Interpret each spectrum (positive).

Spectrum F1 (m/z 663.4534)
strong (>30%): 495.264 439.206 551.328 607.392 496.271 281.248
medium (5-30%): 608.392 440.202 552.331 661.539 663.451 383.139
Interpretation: Level 2: Tris(2,4-di-tert-butylphenyl)phosphate | C42H63O4P | [M+H]+ | CC(C)(C)c1ccc(OP(=O)(Oc2ccc(C(C)(C)C)cc2C(C)(C)C)Oc2ccc(C(C)(C)C)cc2C(C)(C)C)c(C(C)(C)C)c1 Stereochemistry is not determined. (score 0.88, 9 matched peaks). Observed at 13.8 min.
Peak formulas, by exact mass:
- 383.139 C22H24O4P+
- 439.206 C26H32O4P+
- 495.264 C30H40O4P+
- 551.328 C34H48O4P+
- 607.392 C38H56O4P+
- 663.451 precursor

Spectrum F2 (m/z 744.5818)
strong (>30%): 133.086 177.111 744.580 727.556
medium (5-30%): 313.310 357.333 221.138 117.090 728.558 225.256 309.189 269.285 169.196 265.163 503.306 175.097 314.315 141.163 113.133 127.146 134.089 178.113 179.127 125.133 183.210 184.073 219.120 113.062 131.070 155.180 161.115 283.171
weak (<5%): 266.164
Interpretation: C38H82NO12+; most likely C38H78O12 as [M+NH4]+. No structure assigned. Observed at 10.6 min.
Peak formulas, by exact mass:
- 113.133 C8H17+
- 117.090 C6H13O2+
- 125.133 C9H17+
- 127.146 C9H19+
- 131.070 C6H11O3+
- 133.086 C6H13O3+
- 141.163 C10H21+
- 155.180 C11H23+
- 169.196 C12H25+
- 175.097 C8H15O4+
- 177.111 C8H17O4+
- 179.127 C8H19O4+
- 183.210 C13H27+
- 219.120 C10H19O5+
- 221.138 C10H21O5+
- 225.256 C16H33+
- 265.163 C12H25O6+
- 269.285 C18H37O+
- 283.171 C19H23O2+
- 309.189 C14H29O7+
- 313.310 C20H41O2+
- 357.333 C22H45O3+
- 503.306 C22H47O12+
- 727.556 C38H79O12+
- 744.580 precursor
Chance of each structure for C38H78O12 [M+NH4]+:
- 43% CCCCCCCCCCCCCCCCOCCOCCOCCOCCOCCOCCOCCOCCOCCOCCOCCO
- 57% none of these

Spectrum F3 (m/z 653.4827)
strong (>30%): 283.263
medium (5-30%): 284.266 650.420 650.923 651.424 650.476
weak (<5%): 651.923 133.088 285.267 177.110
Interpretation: The ion is C34H69O11+. This ion alone may not settle the call. Observed at 10.2 min.
Peak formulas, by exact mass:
- 283.263 C18H35O2+

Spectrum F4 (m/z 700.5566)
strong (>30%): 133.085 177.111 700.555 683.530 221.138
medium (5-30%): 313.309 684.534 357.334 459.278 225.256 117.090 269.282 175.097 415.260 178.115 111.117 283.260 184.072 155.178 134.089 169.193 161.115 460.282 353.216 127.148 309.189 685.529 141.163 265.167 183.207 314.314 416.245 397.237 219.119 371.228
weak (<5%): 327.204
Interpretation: C36H78NO11+; most likely C36H74O11 as [M+NH4]+. No structure assigned. Likely class: Organooxygen compounds. Observed at 10.7 min.
Peak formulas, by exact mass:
- 111.117 C8H15+
- 117.090 C6H13O2+
- 127.148 C9H19+
- 133.085 C6H13O3+
- 141.163 C10H21+
- 155.178 C11H23+
- 169.193 C12H25+
- 175.097 C8H15O4+
- 177.111 C8H17O4+
- 219.119 C17H15+
- 221.138 C10H21O5+
- 225.256 C16H33+
- 269.282 C18H37O+
- 283.260 C18H35O2+
- 309.189 C14H29O7+
- 313.309 C20H41O2+
- 353.216 C16H33O8+
- 357.334 C22H45O3+
- 371.228 C16H35O9+
- 416.245 C17H38NO10+
- 459.278 C20H43O11+
- 683.530 C36H75O11+
- 700.555 precursor
Chance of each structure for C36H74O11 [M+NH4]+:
- 44% CCCCCCCCCCCCCCCCOCCOCCOCCOCCOCCOCCOCCOCCOCCOCCO
- 56% none of these

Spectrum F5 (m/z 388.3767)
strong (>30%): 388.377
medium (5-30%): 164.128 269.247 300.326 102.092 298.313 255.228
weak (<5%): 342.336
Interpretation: C23H50NO3+; most likely C23H50NO3 as [M]+. No structure assigned. Observed at 7.9 min.
Peak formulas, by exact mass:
- 102.092 C5H12NO+
- 164.128 C7H18NO3+
- 298.313 C19H40NO+
- 300.326 C19H42NO+
- 342.336 C21H44NO2+
- 388.377 precursor
Chance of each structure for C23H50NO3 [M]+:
- 17% CCCCCCCCCCCCCCCC[N+](C)(CCO)CCOCCO (in silico)
- 5% hexadecyl-bis(2-hydroxyethyl)-(3-hydroxypropyl)azanium, CCCCCCCCCCCCCCCC[N+](CCO)(CCO)CCCO
- 78% none of these

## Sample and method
Species named by the depositors: Homo sapiens
Mass spectrometer: maXis
This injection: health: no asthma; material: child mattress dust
Project: Mattress Dust
